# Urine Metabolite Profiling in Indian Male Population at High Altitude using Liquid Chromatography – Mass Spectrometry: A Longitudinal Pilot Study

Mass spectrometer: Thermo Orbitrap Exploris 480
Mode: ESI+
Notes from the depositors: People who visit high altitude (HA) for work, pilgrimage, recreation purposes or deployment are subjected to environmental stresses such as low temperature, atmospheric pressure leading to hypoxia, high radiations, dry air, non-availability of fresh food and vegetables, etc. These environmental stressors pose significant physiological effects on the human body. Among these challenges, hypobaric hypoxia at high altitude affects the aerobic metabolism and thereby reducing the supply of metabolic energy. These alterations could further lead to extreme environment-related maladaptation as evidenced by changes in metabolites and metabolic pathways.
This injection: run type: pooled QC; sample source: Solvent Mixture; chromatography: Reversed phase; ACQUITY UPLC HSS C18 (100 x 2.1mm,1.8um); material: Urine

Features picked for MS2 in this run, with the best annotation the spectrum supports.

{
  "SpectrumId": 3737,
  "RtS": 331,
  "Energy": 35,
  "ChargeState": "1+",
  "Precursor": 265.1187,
  "data": [[130.0500, 100, "C5H8NO3+"], [147.0766, 18, "C5H11N2O3+"], [91.0543, 16, "C7H7+ benzyl/tropylium"], [136.0758, 14, "C8H10NO+"], [129.0660, 12, "C5H9N2O2+"], [84.0445, 12, "C4H6NO+"], [101.0711, 8, "C4H9N2O+"], [131.0533, 5], [83.0605, 4, "C4H7N2+"], [85.0285, 3]]
}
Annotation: [M+H]+ of Phenylacetylglutamine (C13H16N2O4); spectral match. NC(=O)CCC(NC(=O)Cc1ccccc1)C(=O)O. Compound class: Carboxylic acids and derivatives.

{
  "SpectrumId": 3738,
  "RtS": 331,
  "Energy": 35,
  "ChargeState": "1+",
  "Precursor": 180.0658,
  "data": [[105.0336, 100, "C7H5O+ loss of C2H5NO2"], [106.0369, 8]]
}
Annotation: The ion is C9H10NO3+. Likely class: Benzene and substituted derivatives. (p = 1.00)

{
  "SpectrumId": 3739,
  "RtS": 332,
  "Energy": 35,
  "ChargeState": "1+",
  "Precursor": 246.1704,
  "data": [[210.1492, 100, "C12H20NO2+ loss of 2 H2O"], [198.1491, 55, "C11H20NO2+ loss of CH4O2"], [228.1598, 49, "C12H22NO3+ loss of H2O"], [192.1386, 47, "C12H18NO+ loss of 3 H2O"], [60.0444, 28, "C2H6NO+"], [136.0759, 25], [91.0544, 25, "C7H7+"], [84.0445, 19, "C4H6NO+"], [180.1387, 18, "C11H18NO+ loss of CH6O3"], [211.1525, 18], [133.1012, 16, "C10H13+"], [94.0653, 15, "C6H8N+"], [175.1119, 14, "C12H15O+ loss of H9NO3"], [129.0660, 14]]
}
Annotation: The ion is C12H24NO4+. (p = 1.00)

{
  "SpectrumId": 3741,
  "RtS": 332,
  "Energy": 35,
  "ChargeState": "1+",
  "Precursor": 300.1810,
  "data": [[85.0285, 100, "C4H5O2+"], [300.1810, 85, "C15H26NO5+ (precursor)"], [97.0649, 56, "C6H9O+"], [139.0755, 32, "C8H11O2+"], [60.0808, 29, "C3H10N+"], [93.0700, 24, "C7H9+"], [69.0700, 24, "C5H9+"], [223.0969, 23, "C12H15O4+ loss of C3H11NO"], [232.1184, 13, "C10H18NO5+ loss of C5H8"], [144.1023, 8, "C7H14NO2+"], [241.1075, 7, "C12H17O5+ loss of C3H9N"], [121.0650, 7, "C8H9O+"], [173.0445, 7, "C7H9O5+"], [86.0319, 5]]
}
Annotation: acylcarnitine; CAR 8:2;O; C15H25NO5; [M+H]+.

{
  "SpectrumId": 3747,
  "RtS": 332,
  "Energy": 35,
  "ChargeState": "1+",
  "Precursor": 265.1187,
  "data": [[130.0499, 100, "C5H8NO3+"], [147.0765, 17, "C5H11N2O3+"], [91.0543, 16, "C7H7+ benzyl/tropylium"], [136.0758, 15, "C8H10NO+"], [84.0444, 13, "C4H6NO+"], [129.0659, 10, "C5H9N2O2+"], [101.0710, 6, "C4H9N2O+"], [131.0533, 5], [83.0604, 3, "C4H7N2+"]]
}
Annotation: Putatively Phenylacetylglutamine (C13H16N2O4, [M+H]+): NC(=O)CCC(NC(=O)Cc1ccccc1)C(=O)O. Belongs to Organic acids and derivatives > Carboxylic acids and derivatives.

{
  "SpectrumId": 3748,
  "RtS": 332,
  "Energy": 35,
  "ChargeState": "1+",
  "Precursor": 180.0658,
  "data": [[105.0336, 100, "C7H5O+ loss of C2H5NO2"], [106.0369, 8]]
}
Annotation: The ion is C9H10NO3+. Likely class: Benzene and substituted derivatives. (p = 1.00)

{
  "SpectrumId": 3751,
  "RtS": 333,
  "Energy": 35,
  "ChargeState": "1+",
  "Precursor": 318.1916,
  "data": [[85.0285, 100, "C4H5O2+"], [157.0861, 82, "C8H13O3+"], [318.1917, 81, "C15H28NO6+ (precursor)"], [139.0755, 41, "C8H11O2+"], [213.1125, 36, "C11H17O4+"], [175.0967, 35, "C8H15O4+"], [60.0808, 35, "C3H10N+"], [126.0915, 31, "C7H12NO+"], [86.0965, 25, "C5H12N+"], [201.1235, 23], [259.1183, 23, "C12H19O6+ loss of C3H9N"], [111.0805, 17, "C7H11O+"], [241.1078, 16, "C12H17O5+ loss of C3H11NO"], [257.0960, 15]]
}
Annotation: Level 3: CAR 8:1;O2 | C15H27NO6 | [M+H]+.

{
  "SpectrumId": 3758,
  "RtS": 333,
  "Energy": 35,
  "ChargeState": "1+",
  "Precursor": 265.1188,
  "data": [[130.0499, 100, "C5H8NO3+"], [147.0765, 16, "C5H11N2O3+"], [84.0444, 15, "C4H6NO+"], [91.0543, 15, "C7H7+ benzyl/tropylium"], [136.0758, 15, "C8H10NO+"], [129.0659, 11, "C5H9N2O2+"], [131.0533, 6], [83.0605, 4, "C4H7N2+"], [101.0710, 4, "C4H9N2O+"]]
}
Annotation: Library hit: Phenylacetylglutamine; C13H16N2O4; [M+H]+; NC(=O)CCC(NC(=O)Cc1ccccc1)C(=O)O. (Carboxylic acids and derivatives)

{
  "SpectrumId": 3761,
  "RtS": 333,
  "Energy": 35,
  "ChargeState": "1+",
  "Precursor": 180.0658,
  "data": [[105.0335, 100, "C7H5O+ loss of C2H5NO2"], [106.0369, 8], [135.0554, 3]]
}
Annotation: The ion is C9H10NO3+. Likely class: Benzene and substituted derivatives. (p = 1.00)

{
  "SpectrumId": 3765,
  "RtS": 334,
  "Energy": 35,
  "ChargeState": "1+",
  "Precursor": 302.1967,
  "data": [[99.0805, 100, "C6H11O+"], [302.1966, 69, "C15H28NO5+ (precursor)"], [141.0912, 23, "C8H13O2+"], [81.0699, 18, "C6H9+"], [85.0285, 16, "C4H5O2+"], [60.0808, 13, "C3H10N+"], [243.1230, 11, "C12H19O5+ loss of C3H9N"], [113.0962, 7, "C7H13O+"], [100.0839, 6], [144.1021, 5, "C7H14NO2+"], [145.0493, 4]]
}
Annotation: C15H28NO5+; most likely C15H27NO5 as [M+H]+. No structure assigned. (p = 0.93).
Ranked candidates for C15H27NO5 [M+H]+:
- CC1CCCC(CC(=O)OC(CC(=O)[O-])C[N+](C)(C)C)O1 (in silico) 0.12
- CCC1CCC(CC(=O)OC(CC(=O)[O-])C[N+](C)(C)C)O1 (in silico) 0.03
- not listed 0.85

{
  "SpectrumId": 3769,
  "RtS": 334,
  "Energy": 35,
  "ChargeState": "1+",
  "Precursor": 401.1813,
  "data": [[95.0856, 100, "C7H11+"], [123.0806, 68, "C8H11O+"], [149.0962, 62, "C10H13O+"], [207.1380, 35, "C13H19O2+"], [189.1278, 29, "C13H17O+"], [85.0648, 28, "C5H9O+"], [161.1325, 25, "C12H17+"], [113.0597, 22, "C6H9O2+"], [135.1170, 22, "C10H15+"], [119.0855, 20, "C9H11+"], [147.1171, 13, "C11H15+"], [165.1276, 13, "C11H17O+"], [67.0543, 12, "C5H7+"], [225.1102, 12]]
}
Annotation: C19H29O9+; most likely C19H28O9 as [M+H]+. No structure assigned. (p = 0.85)

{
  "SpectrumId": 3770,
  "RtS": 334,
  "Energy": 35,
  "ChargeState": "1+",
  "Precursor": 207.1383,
  "data": [[123.0806, 100, "C8H11O+ loss of C5H8O"], [95.0856, 88, "C7H11+"], [149.0963, 76, "C10H13O+ loss of C3H6O"], [207.1382, 54, "C13H19O2+ (precursor)"], [147.0806, 39, "C10H11O+ loss of C3H8O"], [189.1275, 36, "C13H17O+ loss of H2O"], [161.0963, 30, "C11H13O+ loss of C2H6O"], [119.0854, 23, "C9H11+ loss of C4H8O2"], [161.1326, 22, "C12H17+ loss of CH2O2"], [147.1171, 20, "C11H15+ loss of C2H4O2"], [165.1276, 18, "C11H17O+ loss of C2H2O"], [121.1014, 17, "C9H13+ loss of C4H6O2"], [189.0915, 16], [85.0650, 16, "C5H9O+"]]
}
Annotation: The ion is C13H19O2+. (p = 1.00)

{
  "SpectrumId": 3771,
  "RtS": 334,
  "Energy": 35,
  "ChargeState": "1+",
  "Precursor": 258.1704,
  "data": [[85.0285, 100, "C4H5O2+"], [199.0967, 29, "C10H15O4+ loss of C3H9N"], [258.1703, 24, "C13H24NO4+ (precursor)"], [97.0649, 18, "C6H9O+"], [60.0808, 6, "C3H10N+"], [115.0756, 5, "C6H11O2+"], [200.0999, 4], [86.0319, 4]]
}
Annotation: CAR 6:1, C13H23NO4, [M+H]+; acylcarnitine by its class-specific fragments.

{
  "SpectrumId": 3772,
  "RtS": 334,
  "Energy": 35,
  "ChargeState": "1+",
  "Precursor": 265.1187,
  "data": [[130.0500, 100, "C5H8NO3+"], [147.0766, 16, "C5H11N2O3+"], [136.0758, 15, "C8H10NO+"], [91.0543, 14, "C7H7+ benzyl/tropylium"], [84.0445, 12, "C4H6NO+"], [129.0660, 11, "C5H9N2O2+"], [131.0533, 6], [101.0710, 5, "C4H9N2O+"], [83.0605, 4, "C4H7N2+"]]
}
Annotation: [M+H]+ of Phenylacetylglutamine (C13H16N2O4); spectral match. NC(=O)CCC(NC(=O)Cc1ccccc1)C(=O)O A positional isomer or stereoisomer could give the same spectrum. Belongs to Organic acids and derivatives / Carboxylic acids and derivatives.

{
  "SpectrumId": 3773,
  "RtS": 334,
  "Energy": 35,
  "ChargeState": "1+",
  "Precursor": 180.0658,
  "data": [[105.0335, 100, "C7H5O+ loss of C2H5NO2"], [106.0369, 8], [135.0554, 3]]
}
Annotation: The ion is C9H10NO3+. Likely class: Benzene and substituted derivatives. (p = 1.00)

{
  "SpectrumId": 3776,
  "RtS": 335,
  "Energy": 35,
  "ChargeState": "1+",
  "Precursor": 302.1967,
  "data": [[99.0805, 100, "C6H11O+"], [302.1965, 69, "C15H28NO5+ (precursor)"], [81.0699, 15, "C6H9+"], [85.0285, 12, "C4H5O2+"], [60.0808, 12, "C3H10N+"], [243.1230, 11, "C12H19O5+ loss of C3H9N"], [141.0912, 8, "C8H13O2+"], [100.0838, 7], [144.1022, 6, "C7H14NO2+"], [145.0495, 5, "C6H9O4+"], [85.0648, 3], [225.1128, 3]]
}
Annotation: C15H28NO5+; most likely C15H27NO5 as [M+H]+. No structure assigned. (p = 0.93).
Ranked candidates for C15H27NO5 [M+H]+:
- CC1CCCC(CC(=O)OC(CC(=O)[O-])C[N+](C)(C)C)O1 (in silico) 0.12
- CCC1CCC(CC(=O)OC(CC(=O)[O-])C[N+](C)(C)C)O1 (in silico) 0.03
- not listed 0.85

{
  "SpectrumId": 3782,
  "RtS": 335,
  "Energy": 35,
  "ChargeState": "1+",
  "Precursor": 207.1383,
  "data": [[123.0805, 100, "C8H11O+ loss of C5H8O"], [149.0962, 97, "C10H13O+ loss of C3H6O"], [95.0856, 89, "C7H11+"], [161.0963, 85, "C11H13O+ loss of C2H6O"], [147.0806, 67, "C10H11O+ loss of C3H8O"], [189.0912, 55], [207.1382, 54, "C13H19O2+ (precursor)"], [119.0856, 41, "C9H11+ loss of C4H8O2"], [161.1325, 33, "C12H17+ loss of CH2O2"], [189.1272, 32, "C13H17O+ loss of H2O"], [107.0858, 31, "C8H11+"], [147.1171, 20, "C11H15+ loss of C2H4O2"], [105.0700, 20, "C8H9+"], [121.1014, 20, "C9H13+ loss of C4H6O2"]]
}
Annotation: The ion is C13H19O2+. (p = 1.00)

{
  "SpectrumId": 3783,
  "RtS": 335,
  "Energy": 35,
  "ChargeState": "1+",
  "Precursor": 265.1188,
  "data": [[130.0499, 100, "C5H8NO3+"], [147.0765, 16, "C5H11N2O3+"], [91.0543, 15, "C7H7+ benzyl/tropylium"], [136.0758, 14, "C8H10NO+"], [84.0445, 13, "C4H6NO+"], [129.0660, 11, "C5H9N2O2+"], [131.0533, 7], [101.0711, 5, "C4H9N2O+"], [83.0604, 4, "C4H7N2+"]]
}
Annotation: [M+H]+, C13H16N2O4, NC(=O)CCC(NC(=O)Cc1ccccc1)C(=O)O, Phenylacetylglutamine [level 2]. Compound class: Carboxylic acids and derivatives.

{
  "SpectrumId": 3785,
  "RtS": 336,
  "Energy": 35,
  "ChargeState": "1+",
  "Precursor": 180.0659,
  "data": [[105.0335, 100, "C7H5O+ loss of C2H5NO2"], [106.0369, 7]]
}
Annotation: The ion is C9H10NO3+. Likely class: Benzene and substituted derivatives. (p = 1.00)

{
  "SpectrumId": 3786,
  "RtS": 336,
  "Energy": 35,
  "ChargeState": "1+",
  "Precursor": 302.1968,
  "data": [[99.0805, 100, "C6H11O+"], [302.1965, 60, "C15H28NO5+ (precursor)"], [81.0699, 16, "C6H9+"], [60.0808, 12, "C3H10N+"], [243.1231, 10, "C12H19O5+ loss of C3H9N"], [85.0285, 10, "C4H5O2+"], [100.0839, 6], [85.0649, 5, "C5H9O+"], [141.0913, 4, "C8H13O2+"], [225.1125, 4, "C12H17O4+ loss of C3H11NO"], [144.1019, 4]]
}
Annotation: C15H28NO5+; most likely C15H27NO5 as [M+H]+. No structure assigned. (p = 0.93).
Ranked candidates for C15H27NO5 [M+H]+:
- CC1CCCC(CC(=O)OC(CC(=O)[O-])C[N+](C)(C)C)O1 (in silico) 0.12
- CCC1CCC(CC(=O)OC(CC(=O)[O-])C[N+](C)(C)C)O1 (in silico) 0.03
- not listed 0.85

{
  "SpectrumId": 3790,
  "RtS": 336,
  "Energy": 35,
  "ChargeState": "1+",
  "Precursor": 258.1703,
  "data": [[85.0285, 100, "C4H5O2+"], [199.0967, 33, "C10H15O4+ loss of C3H9N"], [258.1703, 26, "C13H24NO4+ (precursor)"], [97.0649, 17, "C6H9O+"], [60.0808, 7, "C3H10N+"], [115.0755, 5, "C6H11O2+"], [200.1000, 4], [86.0319, 4]]
}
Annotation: Fragments are those of a acylcarnitine. Mass fits CAR 6:1, C13H23NO4, as [M+H]+.

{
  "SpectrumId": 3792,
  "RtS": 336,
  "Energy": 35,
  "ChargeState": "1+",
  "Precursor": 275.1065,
  "data": [[116.0707, 100, "C5H10NO2+"], [104.0530, 29, "C4H10NS+"], [70.0652, 16, "C4H8N+"], [117.0741, 5], [56.0495, 5, "C3H6N+"], [195.1020, 4]]
}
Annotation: C11H19N2O4S+; most likely C11H18N2O4S as [M+H]+. No structure assigned. Likely class: Carboxylic acids and derivatives. (p = 1.00).
Ranked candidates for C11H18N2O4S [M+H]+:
- CSCCC(NC=O)C(=O)N1CCCC1C(=O)O (in silico) 0.23
- not listed 0.77

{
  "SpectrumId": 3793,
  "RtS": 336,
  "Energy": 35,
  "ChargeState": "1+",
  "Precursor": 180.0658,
  "data": [[105.0336, 100, "C7H5O+ loss of C2H5NO2"], [106.0369, 8], [135.0553, 3]]
}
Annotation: The ion is C9H10NO3+. Likely class: Benzene and substituted derivatives. (p = 1.00)

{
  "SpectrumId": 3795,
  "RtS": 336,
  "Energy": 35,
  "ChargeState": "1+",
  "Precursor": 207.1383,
  "data": [[161.0964, 100, "C11H13O+ loss of C2H6O"], [147.0806, 88, "C10H11O+ loss of C3H8O"], [189.0914, 61], [149.0964, 39, "C10H13O+ loss of C3H6O"], [95.0856, 35, "C7H11+"], [123.0806, 35, "C8H11O+ loss of C5H8O"], [119.0856, 34, "C9H11+ loss of C4H8O2"], [207.1382, 30, "C13H19O2+ (precursor)"], [133.1012, 23, "C10H13+ loss of C3H6O2"], [143.0858, 22, "C11H11+ loss of C2H8O2"], [189.0657, 21], [179.1071, 21, "C11H15O2+ loss of C2H4"], [147.1169, 21, "C11H15+ loss of C2H4O2"], [95.0493, 15, "C6H7O+"]]
}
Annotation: The ion is C13H19O2+. (p = 0.99)

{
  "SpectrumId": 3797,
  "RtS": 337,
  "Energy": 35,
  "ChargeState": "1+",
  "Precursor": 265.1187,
  "data": [[130.0499, 100, "C5H8NO3+"], [136.0758, 15, "C8H10NO+"], [91.0543, 14, "C7H7+ benzyl/tropylium"], [84.0444, 13, "C4H6NO+"], [147.0765, 13, "C5H11N2O3+"], [129.0660, 11, "C5H9N2O2+"], [131.0533, 5], [101.0709, 5, "C4H9N2O+"], [83.0605, 3, "C4H7N2+"]]
}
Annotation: [M+H]+, C13H16N2O4, NC(=O)CCC(NC(=O)Cc1ccccc1)C(=O)O, Phenylacetylglutamine [level 2]. Belongs to Carboxylic acids and derivatives.

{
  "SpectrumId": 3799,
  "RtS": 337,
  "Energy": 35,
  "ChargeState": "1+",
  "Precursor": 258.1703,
  "data": [[85.0285, 100, "C4H5O2+"], [86.0318, 45], [200.1000, 30], [202.0172, 13], [97.0649, 13, "C6H9O+"], [98.0682, 13], [199.0967, 11, "C10H15O4+ loss of C3H9N"], [60.0808, 8, "C3H10N+"], [195.1016, 6, "C11H15O3+ loss of C2H9NO"], [115.0754, 6, "C6H11O2+"], [177.0912, 5, "C11H13O2+ loss of C2H11NO2"], [218.0485, 5], [116.0789, 4], [55.0180, 4]]
}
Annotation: Lipid: CAR 6:1 (C13H23NO4, [M+H]+). The chain is known only by its carbons and double bonds.

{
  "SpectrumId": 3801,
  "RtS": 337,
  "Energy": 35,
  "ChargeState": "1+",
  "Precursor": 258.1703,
  "data": [[85.0285, 100, "C4H5O2+"], [199.0966, 30, "C10H15O4+ loss of C3H9N"], [258.1702, 26, "C13H24NO4+ (precursor)"], [97.0649, 18, "C6H9O+"], [60.0808, 8, "C3H10N+"], [115.0754, 6, "C6H11O2+"], [200.1001, 5], [86.0319, 5], [55.0179, 3]]
}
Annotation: acylcarnitine; CAR 6:1; C13H23NO4; [M+H]+.

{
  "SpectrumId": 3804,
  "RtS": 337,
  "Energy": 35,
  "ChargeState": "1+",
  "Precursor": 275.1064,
  "data": [[116.0707, 100, "C5H10NO2+"], [104.0529, 27, "C4H10NS+"], [70.0652, 17, "C4H8N+"], [117.0740, 6], [195.1019, 4, "C11H15O3+ loss of H4N2OS"], [56.0495, 4, "C3H6N+"]]
}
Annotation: C11H19N2O4S+; most likely C11H18N2O4S as [M+H]+. No structure assigned. Likely class: Carboxylic acids and derivatives. (p = 1.00).
Ranked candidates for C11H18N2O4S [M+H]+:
- CSCCC(NC=O)C(=O)N1CCCC1C(=O)O (in silico) 0.23
- not listed 0.77

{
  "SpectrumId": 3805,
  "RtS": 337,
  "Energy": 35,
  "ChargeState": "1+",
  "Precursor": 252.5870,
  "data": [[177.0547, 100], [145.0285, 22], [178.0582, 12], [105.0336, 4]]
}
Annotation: Unassigned.

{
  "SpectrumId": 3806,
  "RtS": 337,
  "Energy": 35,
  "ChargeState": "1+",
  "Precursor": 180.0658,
  "data": [[105.0336, 100, "C7H5O+ loss of C2H5NO2"], [106.0369, 8], [135.0442, 4, "C8H7O2+ loss of CH3NO"]]
}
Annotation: The ion is C9H10NO3+. Likely class: Benzene and substituted derivatives. (p = 1.00)

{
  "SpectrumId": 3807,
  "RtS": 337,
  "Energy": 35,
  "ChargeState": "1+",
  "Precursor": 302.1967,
  "data": [[99.0805, 100, "C6H11O+"], [302.1965, 70, "C15H28NO5+ (precursor)"], [81.0699, 17, "C6H9+"], [60.0808, 12, "C3H10N+"], [243.1230, 10, "C12H19O5+ loss of C3H9N"], [85.0285, 8, "C4H5O2+"], [85.0649, 7, "C5H9O+"], [100.0839, 6], [144.1021, 4], [225.1122, 3]]
}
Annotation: C15H28NO5+; most likely C15H27NO5 as [M+H]+. No structure assigned. (p = 0.94).
Ranked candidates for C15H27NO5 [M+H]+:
- CC1CCCC(CC(=O)OC(CC(=O)[O-])C[N+](C)(C)C)O1 (in silico) 0.12
- CCC1CCC(CC(=O)OC(CC(=O)[O-])C[N+](C)(C)C)O1 (in silico) 0.03
- not listed 0.85

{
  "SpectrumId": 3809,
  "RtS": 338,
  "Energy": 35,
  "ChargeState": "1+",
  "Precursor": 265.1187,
  "data": [[130.0499, 100, "C5H8NO3+"], [147.0765, 15, "C5H11N2O3+"], [136.0757, 15, "C8H10NO+"], [91.0543, 14, "C7H7+ benzyl/tropylium"], [84.0444, 13, "C4H6NO+"], [129.0659, 11, "C5H9N2O2+"], [131.0532, 6], [101.0710, 4, "C4H9N2O+"], [83.0604, 3, "C4H7N2+"]]
}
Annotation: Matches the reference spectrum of Phenylacetylglutamine. Formula C13H16N2O4, ion [M+H]+, structure NC(=O)CCC(NC(=O)Cc1ccccc1)C(=O)O. Belongs to Organic acids and derivatives / Carboxylic acids and derivatives.

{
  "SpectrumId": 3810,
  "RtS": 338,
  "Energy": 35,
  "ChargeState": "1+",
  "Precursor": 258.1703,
  "data": [[85.0285, 100, "C4H5O2+"], [86.0318, 45], [200.1002, 24], [97.0649, 15, "C6H9O+"], [98.0682, 9], [199.0972, 9, "C10H15O4+ loss of C3H9N"], [202.0172, 6], [181.0866, 6, "C10H13O3+ loss of C3H11NO"], [60.0808, 5, "C3H10N+"], [135.0805, 5, "C9H11O+"], [195.1018, 5, "C11H15O3+ loss of C2H9NO"], [116.0789, 5], [95.0493, 5, "C6H7O+"], [170.0275, 4]]
}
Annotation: Fragments are those of a acylcarnitine. Mass fits CAR 6:1, C13H23NO4, as [M+H]+.
